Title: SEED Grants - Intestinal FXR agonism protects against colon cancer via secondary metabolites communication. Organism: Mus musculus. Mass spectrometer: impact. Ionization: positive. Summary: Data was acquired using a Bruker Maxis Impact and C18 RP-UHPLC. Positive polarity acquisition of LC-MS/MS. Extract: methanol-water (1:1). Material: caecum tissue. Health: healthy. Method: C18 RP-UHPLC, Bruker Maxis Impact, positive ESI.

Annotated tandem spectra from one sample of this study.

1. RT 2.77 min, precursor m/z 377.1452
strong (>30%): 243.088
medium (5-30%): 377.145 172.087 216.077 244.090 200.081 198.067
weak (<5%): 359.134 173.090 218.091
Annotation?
Riboflavin, C17H20N4O6, [M+H]+, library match (level 2). SMILES Cc1cc2nc3c(O)nc(=O)nc-3n(CC(O)C(O)C(O)CO)c2cc1C. (Organoheterocyclic compounds > Pteridines and derivatives).
Peaks:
  m/z 377.145 precursor
  m/z 359.134 C17H19N4O5+ (loss of H2O)
  m/z 243.088 C12H11N4O2+ (*n1c2nc(=O)nc(O)c-2nc2cc(C)c(C)cc21)
  m/z 200.081 C11H10N3O+
  m/z 198.067 C11H8N3O+
  m/z 172.087 C10H10N3+

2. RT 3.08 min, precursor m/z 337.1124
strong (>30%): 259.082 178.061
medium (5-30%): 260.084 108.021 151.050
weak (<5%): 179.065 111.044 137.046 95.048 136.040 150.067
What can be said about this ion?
Not annotated.

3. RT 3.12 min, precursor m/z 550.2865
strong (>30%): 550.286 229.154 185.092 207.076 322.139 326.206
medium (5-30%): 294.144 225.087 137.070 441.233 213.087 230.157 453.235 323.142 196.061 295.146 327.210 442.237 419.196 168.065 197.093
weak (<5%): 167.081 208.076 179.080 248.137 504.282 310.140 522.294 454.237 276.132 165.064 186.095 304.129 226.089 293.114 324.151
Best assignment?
C26H40N5O8+; most likely C26H39N5O8 as [M+H]+. No structure assigned. (p = 0.93).
Peaks:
  m/z 550.286 precursor
  m/z 522.294 C25H40N5O7+ (loss of CO)
  m/z 504.282 C25H38N5O6+ (loss of CH2O2)
  m/z 453.235 C21H33N4O7+ (loss of C5H7NO)
  m/z 441.233 C20H33N4O7+
  m/z 419.196 C25H27N2O4+
  m/z 322.139 C15H20N3O5+
  m/z 310.140 C14H20N3O5+
  m/z 229.154 C11H21N2O3+
  m/z 225.087 C10H13N2O4+
  m/z 213.087 C9H13N2O4+
  m/z 208.076 C14H10NO+
  m/z 207.076 C10H11N2O3+
  m/z 197.093 C9H13N2O3+
  m/z 196.061 C9H10NO4+
  m/z 185.092 C8H13N2O3+
  m/z 168.065 C8H10NO3+
  m/z 167.081 C8H11N2O2+
  m/z 137.070 C7H9N2O+

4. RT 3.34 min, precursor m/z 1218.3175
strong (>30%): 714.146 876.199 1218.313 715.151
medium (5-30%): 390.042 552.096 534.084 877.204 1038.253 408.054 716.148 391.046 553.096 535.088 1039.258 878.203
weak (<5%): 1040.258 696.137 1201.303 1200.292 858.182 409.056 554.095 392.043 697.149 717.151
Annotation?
No annotation.

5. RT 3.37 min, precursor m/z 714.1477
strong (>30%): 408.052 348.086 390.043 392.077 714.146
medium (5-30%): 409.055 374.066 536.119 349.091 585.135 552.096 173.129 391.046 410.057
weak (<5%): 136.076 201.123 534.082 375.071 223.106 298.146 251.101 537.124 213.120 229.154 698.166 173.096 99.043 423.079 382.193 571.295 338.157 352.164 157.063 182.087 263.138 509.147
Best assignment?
Unassigned.

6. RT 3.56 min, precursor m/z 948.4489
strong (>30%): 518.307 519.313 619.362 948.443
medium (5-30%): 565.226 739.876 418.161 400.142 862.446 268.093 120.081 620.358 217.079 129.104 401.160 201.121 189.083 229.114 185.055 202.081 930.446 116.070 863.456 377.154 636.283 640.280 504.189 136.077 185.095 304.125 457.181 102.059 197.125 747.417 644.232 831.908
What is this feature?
Unknown.

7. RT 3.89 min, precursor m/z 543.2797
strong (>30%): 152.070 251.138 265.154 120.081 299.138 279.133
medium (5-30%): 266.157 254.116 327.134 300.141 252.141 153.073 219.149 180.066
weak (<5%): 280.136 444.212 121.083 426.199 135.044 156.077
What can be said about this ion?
C28H39N4O7+; most likely C28H38N4O7 as [M+H]+. No structure assigned. Class: Polypeptides. (p = 0.98).
Peaks:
  m/z 444.212 C23H30N3O6+ (loss of C5H9NO)
  m/z 327.134 C18H19N2O4+
  m/z 299.138 C17H19N2O3+
  m/z 265.154 C14H21N2O3+
  m/z 251.138 C13H19N2O3+
  m/z 219.149 C13H19N2O+
  m/z 180.066 C9H10NO3+
  m/z 152.070 C8H10NO2+
  m/z 120.081 C8H10N+

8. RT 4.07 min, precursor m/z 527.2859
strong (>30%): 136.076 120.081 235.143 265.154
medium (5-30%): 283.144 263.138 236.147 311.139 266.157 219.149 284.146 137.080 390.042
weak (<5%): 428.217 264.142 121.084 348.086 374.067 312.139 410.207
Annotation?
C28H39N4O6+; most likely C28H38N4O6 as [M+H]+. No structure assigned. Class: Polypeptides. (p = 1.00).
Candidates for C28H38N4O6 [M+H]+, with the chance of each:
  CC(C)C(N)C(=O)NC(Cc1ccc(O)cc1)C(=O)NC(Cc1ccccc1)C(=O)NC(C(=O)O)C(C)C (in silico) 19%
  something else 81%
Peaks:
  m/z 428.217 C23H30N3O5+ (loss of C5H9NO)
  m/z 311.139 C18H19N2O3+
  m/z 283.144 C17H19N2O2+
  m/z 263.138 C14H19N2O3+
  m/z 235.143 C13H19N2O2+
  m/z 219.149 C13H19N2O+
  m/z 136.076 C8H10NO+
  m/z 120.081 C8H10N+
